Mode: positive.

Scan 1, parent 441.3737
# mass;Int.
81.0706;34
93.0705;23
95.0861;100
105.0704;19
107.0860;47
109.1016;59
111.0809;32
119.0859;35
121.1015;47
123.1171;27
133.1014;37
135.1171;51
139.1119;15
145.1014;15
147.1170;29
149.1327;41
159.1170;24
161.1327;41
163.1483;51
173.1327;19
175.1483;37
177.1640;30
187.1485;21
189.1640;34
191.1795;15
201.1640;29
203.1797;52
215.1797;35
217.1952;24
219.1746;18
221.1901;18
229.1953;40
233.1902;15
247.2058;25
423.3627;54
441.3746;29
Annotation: Ion formula C30H49O2+; adduct and structure open. Class: Prenol lipids. RT = 9.8 min.
Peaks:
m/z 81.0706 C6H9+
m/z 93.0705 C7H9+
m/z 95.0861 C7H11+
m/z 105.0704 C8H9+
m/z 107.0860 C8H11+
m/z 109.1016 C8H13+
m/z 111.0809 C7H11O+
m/z 119.0859 C9H11+
m/z 121.1015 C9H13+
m/z 123.1171 C9H15+
m/z 133.1014 C10H13+
m/z 135.1171 C10H15+
m/z 139.1119 C9H15O+
m/z 145.1014 C11H13+
m/z 147.1170 C11H15+
m/z 149.1327 C11H17+
m/z 159.1170 C12H15+
m/z 161.1327 C12H17+
m/z 163.1483 C12H19+
m/z 173.1327 C13H17+
m/z 175.1483 C13H19+
m/z 177.1640 C13H21+
m/z 187.1485 C14H19+
m/z 189.1640 C14H21+
m/z 191.1795 C14H23+
m/z 201.1640 C15H21+
m/z 203.1797 C15H23+
m/z 215.1797 C16H23+
m/z 217.1952 C16H25+
m/z 219.1746 C15H23O+
m/z 221.1901 C15H25O+
m/z 229.1953 C17H25+
m/z 233.1902 C16H25O+
m/z 247.2058 C17H27O+
m/z 423.3627 C30H47O+ loss of H2O
m/z 441.3746 C30H49O2+ precursor

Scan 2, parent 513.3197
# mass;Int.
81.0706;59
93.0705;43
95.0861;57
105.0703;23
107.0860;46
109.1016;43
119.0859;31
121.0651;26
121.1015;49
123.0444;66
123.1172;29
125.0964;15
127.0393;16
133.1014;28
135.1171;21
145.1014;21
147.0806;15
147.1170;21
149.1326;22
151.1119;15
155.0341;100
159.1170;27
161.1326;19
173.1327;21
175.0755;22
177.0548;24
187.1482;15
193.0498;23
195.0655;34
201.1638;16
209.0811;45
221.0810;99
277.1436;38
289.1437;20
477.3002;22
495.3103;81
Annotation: Ion formula C24H50O9P+; adduct and structure open. Another ion of the same compound would help confirm this. RT = 10.0 min.
Peaks:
m/z 81.0706 C6H9+
m/z 93.0705 C7H9+
m/z 95.0861 C7H11+
m/z 105.0703 C8H9+
m/z 107.0860 C8H11+
m/z 109.1016 C8H13+
m/z 119.0859 C9H11+
m/z 121.0651 C8H9O+
m/z 121.1015 C9H13+
m/z 123.0444 C7H7O2+
m/z 123.1172 C9H15+
m/z 125.0964 C8H13O+
m/z 127.0393 C6H7O3+
m/z 133.1014 C10H13+
m/z 135.1171 C10H15+
m/z 145.1014 C11H13+
m/z 147.0806 C10H11O+
m/z 147.1170 C11H15+
m/z 149.1326 C11H17+
m/z 151.1119 C10H15O+
m/z 155.0341 C7H7O4+
m/z 159.1170 C12H15+
m/z 161.1326 C12H17+
m/z 173.1327 C13H17+
m/z 175.0755 C11H11O2+
m/z 177.0548 C10H9O3+
m/z 187.1482 C14H19+
m/z 193.0498 C10H9O4+
m/z 195.0655 C10H11O4+
m/z 201.1638 C15H21+
m/z 209.0811 C11H13O4+
m/z 221.0810 C12H13O4+
m/z 277.1436 C16H21O4+
m/z 477.3002 C24H46O7P+ loss of 2 H2O
m/z 495.3103 C24H48O8P+ loss of H2O

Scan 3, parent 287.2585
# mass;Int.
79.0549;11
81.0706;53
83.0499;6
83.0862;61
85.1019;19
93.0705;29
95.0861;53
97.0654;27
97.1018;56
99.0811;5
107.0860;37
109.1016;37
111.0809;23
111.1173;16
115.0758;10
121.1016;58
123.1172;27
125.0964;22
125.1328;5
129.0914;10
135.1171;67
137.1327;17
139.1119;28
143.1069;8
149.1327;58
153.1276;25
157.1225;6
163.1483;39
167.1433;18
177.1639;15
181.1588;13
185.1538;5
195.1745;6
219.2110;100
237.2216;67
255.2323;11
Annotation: Likely formula C17H34O3 ([M+H]+, ion C17H35O3+). RT = 9.9 min.
Peaks:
m/z 79.0549 C6H7+
m/z 81.0706 C6H9+
m/z 83.0499 C5H7O+
m/z 83.0862 C6H11+
m/z 85.1019 C6H13+
m/z 93.0705 C7H9+
m/z 95.0861 C7H11+
m/z 97.0654 C6H9O+
m/z 97.1018 C7H13+
m/z 99.0811 C6H11O+
m/z 107.0860 C8H11+
m/z 109.1016 C8H13+
m/z 111.0809 C7H11O+
m/z 111.1173 C8H15+
m/z 115.0758 C6H11O2+
m/z 121.1016 C9H13+
m/z 123.1172 C9H15+
m/z 125.0964 C8H13O+
m/z 125.1328 C9H17+
m/z 129.0914 C7H13O2+
m/z 135.1171 C10H15+
m/z 137.1327 C10H17+
m/z 139.1119 C9H15O+
m/z 143.1069 C8H15O2+
m/z 149.1327 C11H17+
m/z 153.1276 C10H17O+
m/z 157.1225 C9H17O2+
m/z 185.1538 C11H21O2+
m/z 219.2110 C16H27+ loss of CH8O3
m/z 237.2216 C16H29O+ loss of CH6O2
m/z 255.2323 C16H31O2+ loss of CH4O

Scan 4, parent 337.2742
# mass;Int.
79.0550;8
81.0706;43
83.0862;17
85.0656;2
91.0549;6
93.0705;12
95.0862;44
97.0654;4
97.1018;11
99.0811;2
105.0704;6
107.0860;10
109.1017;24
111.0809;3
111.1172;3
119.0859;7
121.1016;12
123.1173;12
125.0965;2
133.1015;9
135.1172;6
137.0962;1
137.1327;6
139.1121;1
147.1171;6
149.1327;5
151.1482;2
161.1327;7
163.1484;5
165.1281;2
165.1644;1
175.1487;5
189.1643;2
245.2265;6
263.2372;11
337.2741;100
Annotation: Ion formula C21H37O3+; adduct and structure open. RT = 10.0 min.
Peaks:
m/z 79.0550 C6H7+
m/z 81.0706 C6H9+
m/z 83.0862 C6H11+
m/z 91.0549 C7H7+
m/z 93.0705 C7H9+
m/z 95.0862 C7H11+
m/z 97.0654 C6H9O+
m/z 97.1018 C7H13+
m/z 99.0811 C6H11O+
m/z 105.0704 C8H9+
m/z 107.0860 C8H11+
m/z 109.1017 C8H13+
m/z 111.0809 C7H11O+
m/z 111.1172 C8H15+
m/z 119.0859 C9H11+
m/z 121.1016 C9H13+
m/z 123.1173 C9H15+
m/z 125.0965 C8H13O+
m/z 133.1015 C10H13+
m/z 135.1172 C10H15+
m/z 137.1327 C10H17+
m/z 147.1171 C11H15+
m/z 149.1327 C11H17+
m/z 151.1482 C11H19+
m/z 161.1327 C12H17+
m/z 163.1484 C12H19+
m/z 175.1487 C13H19+
m/z 189.1643 C14H21+
m/z 245.2265 C18H29+ loss of C3H8O3
m/z 263.2372 C18H31O+ loss of C3H6O2
m/z 337.2741 C21H37O3+ precursor

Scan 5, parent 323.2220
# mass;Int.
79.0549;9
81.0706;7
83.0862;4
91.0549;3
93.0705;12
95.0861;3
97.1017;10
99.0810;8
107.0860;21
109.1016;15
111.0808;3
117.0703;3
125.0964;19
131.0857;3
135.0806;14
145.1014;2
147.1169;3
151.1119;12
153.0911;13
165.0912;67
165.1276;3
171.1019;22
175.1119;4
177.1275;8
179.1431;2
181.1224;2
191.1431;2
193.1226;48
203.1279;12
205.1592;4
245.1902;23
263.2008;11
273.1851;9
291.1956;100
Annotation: Likely formula C19H30O4 ([M+H]+, ion C19H31O4+). RT = 9.9 min.
Peaks:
m/z 79.0549 C6H7+
m/z 81.0706 C6H9+
m/z 83.0862 C6H11+
m/z 93.0705 C7H9+
m/z 97.1017 C7H13+
m/z 99.0810 C6H11O+
m/z 107.0860 C8H11+
m/z 109.1016 C8H13+
m/z 125.0964 C8H13O+
m/z 135.0806 C9H11O+
m/z 151.1119 C10H15O+
m/z 153.0911 C9H13O2+
m/z 165.0912 C10H13O2+
m/z 171.1019 C9H15O3+
m/z 177.1275 C12H17O+
m/z 193.1226 C12H17O2+
m/z 203.1279 C10H19O4+
m/z 245.1902 C17H25O+ loss of C2H6O3
m/z 263.2008 C17H27O2+ loss of C2H4O2
m/z 273.1851 C18H25O2+ loss of CH6O2
m/z 291.1956 C18H27O3+ loss of CH4O

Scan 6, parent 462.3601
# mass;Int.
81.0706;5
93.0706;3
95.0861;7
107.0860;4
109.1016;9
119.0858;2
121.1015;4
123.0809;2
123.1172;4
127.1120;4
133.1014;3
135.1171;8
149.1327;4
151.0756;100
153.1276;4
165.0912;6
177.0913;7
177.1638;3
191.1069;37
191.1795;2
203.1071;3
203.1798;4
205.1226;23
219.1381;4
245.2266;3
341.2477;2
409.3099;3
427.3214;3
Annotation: Likely formula C28H44O4 ([M+NH4]+, ion C28H48NO4+). RT = 9.7 min.
Peaks:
m/z 81.0706 C6H9+
m/z 95.0861 C7H11+
m/z 107.0860 C8H11+
m/z 109.1016 C8H13+
m/z 123.1172 C9H15+
m/z 127.1120 C8H15O+
m/z 135.1171 C10H15+
m/z 151.0756 C9H11O2+
m/z 153.1276 C10H17O+
m/z 165.0912 C10H13O2+
m/z 177.0913 C11H13O2+
m/z 191.1069 C12H15O2+
m/z 205.1226 C13H17O2+
m/z 219.1381 C14H19O2+

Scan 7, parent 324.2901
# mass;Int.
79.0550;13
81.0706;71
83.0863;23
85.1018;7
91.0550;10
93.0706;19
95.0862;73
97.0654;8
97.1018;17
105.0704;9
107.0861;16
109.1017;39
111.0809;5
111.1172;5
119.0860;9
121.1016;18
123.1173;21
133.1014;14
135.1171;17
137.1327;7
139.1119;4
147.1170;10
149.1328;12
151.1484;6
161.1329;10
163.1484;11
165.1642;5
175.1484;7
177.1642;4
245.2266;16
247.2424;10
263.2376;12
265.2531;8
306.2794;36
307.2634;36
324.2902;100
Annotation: Ion formula C20H38NO2+; adduct and structure open. RT = 9.8 min.
Peaks:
m/z 79.0550 C6H7+
m/z 81.0706 C6H9+
m/z 83.0863 C6H11+
m/z 85.1018 C6H13+
m/z 91.0550 C7H7+
m/z 93.0706 C7H9+
m/z 95.0862 C7H11+
m/z 97.0654 C6H9O+
m/z 97.1018 C7H13+
m/z 105.0704 C8H9+
m/z 107.0861 C8H11+
m/z 109.1017 C8H13+
m/z 111.0809 C7H11O+
m/z 111.1172 C8H15+
m/z 119.0860 C9H11+
m/z 121.1016 C9H13+
m/z 123.1173 C9H15+
m/z 133.1014 C10H13+
m/z 135.1171 C10H15+
m/z 137.1327 C10H17+
m/z 139.1119 C9H15O+
m/z 147.1170 C11H15+
m/z 149.1328 C11H17+
m/z 151.1484 C11H19+
m/z 161.1329 C12H17+
m/z 163.1484 C12H19+
m/z 165.1642 C12H21+
m/z 175.1484 C13H19+
m/z 177.1642 C13H21+
m/z 245.2266 C18H29+ loss of C2H9NO2
m/z 247.2424 C18H31+ loss of C2H7NO2
m/z 263.2376 C18H31O+ loss of C2H7NO
m/z 265.2531 C18H33O+ loss of C2H5NO
m/z 306.2794 C20H36NO+ loss of H2O
m/z 307.2634 C20H35O2+ loss of NH3
m/z 324.2902 C20H38NO2+ precursor

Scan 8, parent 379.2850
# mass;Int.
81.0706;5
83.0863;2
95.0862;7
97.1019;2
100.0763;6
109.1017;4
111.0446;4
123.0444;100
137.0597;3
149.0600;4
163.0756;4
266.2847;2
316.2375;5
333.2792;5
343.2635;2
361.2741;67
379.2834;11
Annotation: Ion formula C23H39O4+; adduct and structure open. RT = 9.7 min.
Peaks:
m/z 81.0706 C6H9+
m/z 95.0862 C7H11+
m/z 123.0444 C7H7O2+
m/z 149.0600 C9H9O2+
m/z 163.0756 C10H11O2+
m/z 333.2792 C22H37O2+ loss of CH2O2
m/z 361.2741 C23H37O3+ loss of H2O
m/z 379.2834 C23H39O4+ precursor

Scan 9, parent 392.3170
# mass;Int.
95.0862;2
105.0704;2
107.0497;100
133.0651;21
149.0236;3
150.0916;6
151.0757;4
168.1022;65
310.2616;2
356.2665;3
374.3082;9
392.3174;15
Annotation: Likely formula C24H41NO3 ([M+H]+, ion C24H42NO3+). RT = 9.8 min.
Candidates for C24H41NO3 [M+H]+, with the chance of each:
0.16 CCCCCCCCCCCCCCC(=O)NC(CO)Cc1ccc(O)cc1 (in silico)
0.84 not listed
Peaks:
m/z 107.0497 C7H7O+
m/z 133.0651 C9H9O+
m/z 150.0916 C9H12NO+
m/z 151.0757 C9H11O2+
m/z 168.1022 C9H14NO2+
m/z 374.3082 C24H40NO2+ loss of H2O
m/z 392.3174 C24H42NO3+ precursor

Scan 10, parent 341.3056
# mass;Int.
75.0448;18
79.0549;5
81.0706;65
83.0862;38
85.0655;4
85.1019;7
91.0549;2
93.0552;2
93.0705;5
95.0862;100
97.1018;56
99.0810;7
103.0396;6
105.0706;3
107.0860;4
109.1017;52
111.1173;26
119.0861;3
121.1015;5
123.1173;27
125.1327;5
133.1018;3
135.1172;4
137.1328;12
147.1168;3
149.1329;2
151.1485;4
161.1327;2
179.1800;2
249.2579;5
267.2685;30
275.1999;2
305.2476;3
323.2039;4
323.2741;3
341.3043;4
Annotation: Ion formula C21H41O3+; adduct and structure open. RT = 9.8 min.
Peaks:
m/z 75.0448 C3H7O2+
m/z 79.0549 C6H7+
m/z 81.0706 C6H9+
m/z 83.0862 C6H11+
m/z 85.1019 C6H13+
m/z 93.0705 C7H9+
m/z 95.0862 C7H11+
m/z 97.1018 C7H13+
m/z 99.0810 C6H11O+
m/z 103.0396 C4H7O3+
m/z 107.0860 C8H11+
m/z 109.1017 C8H13+
m/z 111.1173 C8H15+
m/z 121.1015 C9H13+
m/z 123.1173 C9H15+
m/z 125.1327 C9H17+
m/z 137.1328 C10H17+
m/z 249.2579 C18H33+ loss of C3H8O3
m/z 267.2685 C18H35O+ loss of C3H6O2
m/z 341.3043 C21H41O3+ precursor

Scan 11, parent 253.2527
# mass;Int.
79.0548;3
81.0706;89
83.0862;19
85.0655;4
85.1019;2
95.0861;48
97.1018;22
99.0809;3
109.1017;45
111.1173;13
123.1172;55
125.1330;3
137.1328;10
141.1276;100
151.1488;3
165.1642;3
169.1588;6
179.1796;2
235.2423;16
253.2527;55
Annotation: Ion formula C17H33O+; adduct and structure open. RT = 9.9 min.
Peaks:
m/z 81.0706 C6H9+
m/z 83.0862 C6H11+
m/z 85.0655 C5H9O+
m/z 95.0861 C7H11+
m/z 97.1018 C7H13+
m/z 109.1017 C8H13+
m/z 111.1173 C8H15+
m/z 123.1172 C9H15+
m/z 137.1328 C10H17+
m/z 141.1276 C9H17O+
m/z 169.1588 C11H21O+ loss of C6H12
m/z 235.2423 C17H31+ loss of H2O
m/z 253.2527 C17H33O+ precursor

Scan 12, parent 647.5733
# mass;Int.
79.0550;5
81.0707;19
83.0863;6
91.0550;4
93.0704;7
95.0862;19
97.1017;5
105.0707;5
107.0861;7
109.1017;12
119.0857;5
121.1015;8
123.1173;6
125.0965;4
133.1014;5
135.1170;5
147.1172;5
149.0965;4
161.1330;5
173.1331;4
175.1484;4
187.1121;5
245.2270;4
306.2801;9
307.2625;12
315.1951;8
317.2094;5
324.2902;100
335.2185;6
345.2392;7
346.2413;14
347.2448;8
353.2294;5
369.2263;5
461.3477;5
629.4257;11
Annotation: Ion formula C40H75N2O4+; adduct and structure open. RT = 9.8 min.
Peaks:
m/z 79.0550 C6H7+
m/z 81.0707 C6H9+
m/z 83.0863 C6H11+
m/z 91.0550 C7H7+
m/z 93.0704 C7H9+
m/z 95.0862 C7H11+
m/z 97.1017 C7H13+
m/z 105.0707 C8H9+
m/z 107.0861 C8H11+
m/z 109.1017 C8H13+
m/z 119.0857 C9H11+
m/z 121.1015 C9H13+
m/z 123.1173 C9H15+
m/z 125.0965 C8H13O+
m/z 133.1014 C10H13+
m/z 135.1170 C10H15+
m/z 147.1172 C11H15+
m/z 161.1330 C12H17+
m/z 175.1484 C13H19+
m/z 187.1121 C13H15O+
m/z 245.2270 C18H29+
m/z 306.2801 C20H36NO+
m/z 307.2625 C20H35O2+
m/z 315.1951 C20H27O3+
m/z 324.2902 C20H38NO2+

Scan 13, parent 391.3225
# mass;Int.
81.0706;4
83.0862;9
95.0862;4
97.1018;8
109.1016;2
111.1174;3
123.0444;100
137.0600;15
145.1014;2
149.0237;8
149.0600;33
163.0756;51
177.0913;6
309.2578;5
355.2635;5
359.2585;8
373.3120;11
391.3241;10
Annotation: Ion formula C25H43O3+; adduct and structure open. RT = 10.0 min.
Candidates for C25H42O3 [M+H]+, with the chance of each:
0.10 1-(3,5-dihydroxyphenyl)nonadecan-2-one, CCCCCCCCCCCCCCCCCC(=O)Cc1cc(O)cc(O)c1
0.03 OCCCCCCCCCCC=CCCCCCCCc1cc(O)cc(O)c1 (in silico)
0.87 not listed
Peaks:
m/z 81.0706 C6H9+
m/z 83.0862 C6H11+
m/z 95.0862 C7H11+
m/z 97.1018 C7H13+
m/z 123.0444 C7H7O2+
m/z 137.0600 C8H9O2+
m/z 149.0600 C9H9O2+
m/z 163.0756 C10H11O2+
m/z 177.0913 C11H13O2+
m/z 309.2578 C23H33+ loss of C2H10O3
m/z 373.3120 C25H41O2+ loss of H2O
m/z 391.3241 C25H43O3+ precursor

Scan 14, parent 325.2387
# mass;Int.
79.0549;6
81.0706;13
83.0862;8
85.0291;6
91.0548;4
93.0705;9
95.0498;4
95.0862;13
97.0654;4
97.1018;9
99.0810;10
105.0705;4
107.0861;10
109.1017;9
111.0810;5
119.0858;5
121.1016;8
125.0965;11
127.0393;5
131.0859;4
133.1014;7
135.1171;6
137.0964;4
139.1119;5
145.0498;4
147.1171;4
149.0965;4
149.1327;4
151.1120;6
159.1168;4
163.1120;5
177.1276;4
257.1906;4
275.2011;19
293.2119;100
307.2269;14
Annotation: Likely formula C19H32O4 ([M+H]+, ion C19H33O4+). Class: Fatty Acyls. RT = 9.7 min.
Peaks:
m/z 79.0549 C6H7+
m/z 81.0706 C6H9+
m/z 83.0862 C6H11+
m/z 85.0291 C4H5O2+
m/z 91.0548 C7H7+
m/z 93.0705 C7H9+
m/z 95.0498 C6H7O+
m/z 95.0862 C7H11+
m/z 97.1018 C7H13+
m/z 99.0810 C6H11O+
m/z 105.0705 C8H9+
m/z 107.0861 C8H11+
m/z 109.1017 C8H13+
m/z 111.0810 C7H11O+
m/z 119.0858 C9H11+
m/z 121.1016 C9H13+
m/z 125.0965 C8H13O+
m/z 127.0393 C6H7O3+
m/z 133.1014 C10H13+
m/z 135.1171 C10H15+
m/z 137.0964 C9H13O+
m/z 139.1119 C9H15O+
m/z 149.0965 C10H13O+
m/z 149.1327 C11H17+
m/z 151.1120 C10H15O+
m/z 163.1120 C11H15O+
m/z 177.1276 C12H17O+
m/z 275.2011 C18H27O2+ loss of CH6O2
m/z 293.2119 C18H29O3+ loss of CH4O
m/z 307.2269 C19H31O3+ loss of H2O

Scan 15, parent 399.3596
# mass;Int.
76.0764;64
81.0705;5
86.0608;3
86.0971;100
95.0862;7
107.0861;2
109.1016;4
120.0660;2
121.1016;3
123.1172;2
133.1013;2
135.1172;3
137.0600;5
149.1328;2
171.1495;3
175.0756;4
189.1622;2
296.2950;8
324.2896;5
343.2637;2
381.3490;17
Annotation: Likely formula C23H46N2O3 ([M+H]+, ion C23H47N2O3+). Class: Carboxylic acids and derivatives. RT = 9.9 min.
Peaks:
m/z 76.0764 C3H10NO+
m/z 81.0705 C6H9+
m/z 86.0971 C5H12N+
m/z 95.0862 C7H11+
m/z 109.1016 C8H13+
m/z 137.0600 C8H9O2+
m/z 296.2950 C19H38NO+
m/z 324.2896 C20H38NO2+ loss of C3H9NO
m/z 381.3490 C23H45N2O2+ loss of H2O

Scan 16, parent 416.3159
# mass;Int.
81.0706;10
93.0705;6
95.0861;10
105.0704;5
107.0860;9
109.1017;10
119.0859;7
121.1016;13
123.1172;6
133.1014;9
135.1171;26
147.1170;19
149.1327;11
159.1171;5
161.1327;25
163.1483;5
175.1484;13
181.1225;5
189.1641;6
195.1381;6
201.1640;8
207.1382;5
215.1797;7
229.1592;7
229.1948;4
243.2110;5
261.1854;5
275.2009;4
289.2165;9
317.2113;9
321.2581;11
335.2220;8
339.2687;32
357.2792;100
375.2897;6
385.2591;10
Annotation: Ion formula C26H42NO3+; adduct and structure open. RT = 9.7 min.
Peaks:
m/z 81.0706 C6H9+
m/z 93.0705 C7H9+
m/z 95.0861 C7H11+
m/z 105.0704 C8H9+
m/z 107.0860 C8H11+
m/z 109.1017 C8H13+
m/z 119.0859 C9H11+
m/z 121.1016 C9H13+
m/z 123.1172 C9H15+
m/z 133.1014 C10H13+
m/z 135.1171 C10H15+
m/z 147.1170 C11H15+
m/z 149.1327 C11H17+
m/z 159.1171 C12H15+
m/z 161.1327 C12H17+
m/z 163.1483 C12H19+
m/z 175.1484 C13H19+
m/z 181.1225 C11H17O2+
m/z 189.1641 C14H21+
m/z 195.1381 C12H19O2+
m/z 201.1640 C15H21+
m/z 207.1382 C13H19O2+
m/z 215.1797 C16H23+
m/z 229.1592 C16H21O+
m/z 229.1948 C17H25+
m/z 243.2110 C18H27+
m/z 261.1854 C17H25O2+
m/z 275.2009 C18H27O2+
m/z 289.2165 C19H29O2+
m/z 317.2113 C20H29O3+ loss of C6H13N
m/z 321.2581 C24H33+ loss of C2H9NO3
m/z 339.2687 C24H35O+ loss of C2H7NO2
m/z 357.2792 C24H37O2+ loss of C2H5NO
m/z 375.2897 C24H39O3+ loss of C2H3N

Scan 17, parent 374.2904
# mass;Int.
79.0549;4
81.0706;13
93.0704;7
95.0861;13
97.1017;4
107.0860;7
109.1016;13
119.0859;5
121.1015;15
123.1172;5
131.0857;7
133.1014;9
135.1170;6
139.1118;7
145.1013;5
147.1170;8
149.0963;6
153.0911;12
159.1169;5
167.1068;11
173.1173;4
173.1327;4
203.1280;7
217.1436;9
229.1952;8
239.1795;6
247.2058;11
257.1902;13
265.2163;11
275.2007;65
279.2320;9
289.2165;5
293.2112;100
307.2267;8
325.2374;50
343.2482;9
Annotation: Likely formula C20H36O5 ([M+NH4]+, ion C20H40NO5+). RT = 9.8 min.
Peaks:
m/z 79.0549 C6H7+
m/z 81.0706 C6H9+
m/z 93.0704 C7H9+
m/z 95.0861 C7H11+
m/z 97.1017 C7H13+
m/z 107.0860 C8H11+
m/z 109.1016 C8H13+
m/z 119.0859 C9H11+
m/z 121.1015 C9H13+
m/z 123.1172 C9H15+
m/z 131.0857 C10H11+
m/z 133.1014 C10H13+
m/z 135.1170 C10H15+
m/z 139.1118 C9H15O+
m/z 145.1013 C11H13+
m/z 147.1170 C11H15+
m/z 149.0963 C10H13O+
m/z 153.0911 C9H13O2+
m/z 159.1169 C12H15+
m/z 167.1068 C10H15O2+
m/z 173.1173 C9H17O3+
m/z 173.1327 C13H17+
m/z 203.1280 C10H19O4+
m/z 217.1436 C11H21O4+
m/z 229.1952 C17H25+
m/z 247.2058 C17H27O+
m/z 257.1902 C18H25O+
m/z 265.2163 C17H29O2+
m/z 275.2007 C18H27O2+ loss of C2H13NO3
m/z 279.2320 C18H31O2+ loss of C2H9NO3
m/z 289.2165 C19H29O2+ loss of CH11NO3
m/z 293.2112 C18H29O3+ loss of C2H11NO2
m/z 307.2267 C19H31O3+ loss of CH9NO2
m/z 325.2374 C19H33O4+ loss of CH7NO
m/z 343.2482 C19H35O5+ loss of CH5N

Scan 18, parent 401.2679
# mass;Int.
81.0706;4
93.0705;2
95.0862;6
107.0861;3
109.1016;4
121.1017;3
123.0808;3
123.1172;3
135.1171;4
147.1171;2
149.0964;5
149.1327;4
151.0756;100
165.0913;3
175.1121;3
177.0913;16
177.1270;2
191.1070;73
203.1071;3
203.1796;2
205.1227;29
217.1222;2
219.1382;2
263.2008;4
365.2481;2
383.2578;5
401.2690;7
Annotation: Ion formula C25H37O4+; adduct and structure open. Class: Prenol lipids. RT = 9.7 min.
Peaks:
m/z 95.0862 C7H11+
m/z 149.0964 C10H13O+
m/z 151.0756 C9H11O2+
m/z 177.0913 C11H13O2+
m/z 191.1070 C12H15O2+
m/z 205.1227 C13H17O2+
m/z 383.2578 C25H35O3+ loss of H2O
m/z 401.2690 C25H37O4+ precursor

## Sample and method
Species: Mus musculus
Instrument: Q Exactive
Preparation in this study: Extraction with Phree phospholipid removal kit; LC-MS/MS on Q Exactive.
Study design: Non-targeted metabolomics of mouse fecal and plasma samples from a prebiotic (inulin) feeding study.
Extract: Phree phospholipid removal kit
Treatment: inulin prebiotic
Material: feces
Data set: Plasma and Fecal Samples
